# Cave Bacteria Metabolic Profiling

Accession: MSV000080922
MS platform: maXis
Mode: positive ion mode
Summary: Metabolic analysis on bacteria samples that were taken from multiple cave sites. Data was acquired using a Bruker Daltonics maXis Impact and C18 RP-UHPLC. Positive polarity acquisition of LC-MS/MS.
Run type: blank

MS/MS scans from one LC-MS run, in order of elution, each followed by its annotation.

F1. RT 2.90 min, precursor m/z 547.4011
165.019 <51> C8H5O4+
193.014 <698> C9H5O5+
194.014 <50>
223.802 <43>
298.347 <44>
305.139 <999> C17H21O5+
306.141 <135>
323.153 <96>
343.220 <61>
499.454 <48>
545.367 <141>
545.456 <203>
Assignment: Ion C33H55O6+, likely [M+H]+ of C33H54O6; structure open.
Possible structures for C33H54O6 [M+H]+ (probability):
- 30% Tris(2-ethylhexyl)trimellitate, CCCCC(CC)COC(=O)c1ccc(C(=O)OCC(CC)CCCC)c(C(=O)OCC(CC)CCCC)c1
- 19% trioctyl benzene-1,2,4-tricarboxylate, CCCCCCCCOC(=O)c1ccc(C(=O)OCCCCCCCC)c(C(=O)OCCCCCCCC)c1
- 4% CCCCCC(C)COC(=O)c1ccc(C(=O)OCCC(C)CCCC)c(C(=O)OCCCCC(C)CC)c1
- 47% not listed

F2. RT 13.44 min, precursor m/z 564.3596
131.072 <200> C6H11O3+
132.068 <97>
133.086 <999> C6H13O3+
134.093 <108>
165.088 <99>
165.122 <96>
173.075 <101>
175.097 <110> C8H15O4+
177.114 <218>
178.114 <326>
209.105 <108>
219.128 <99>
221.137 <237> C10H21O5+
228.116 <90>
239.139 <94>
265.174 <103>
283.172 <103>
290.952 <140>
294.875 <97>
299.167 <101>
309.179 <97>
312.909 <96>
312.972 <92>
316.845 <96>
327.125 <103>
328.201 <101> C13H30NO8+
336.882 <142>
337.097 <133> C9H21O13+
346.361 <94>
365.222 <94>
386.977 <108>
390.348 <101>
397.251 <99>
403.463 <105>
547.331 <282> C24H51O13+ (loss of NH3)
561.254 <92>
Assignment: The ion is C24H54NO13+. Likely class: Organooxygen compounds.
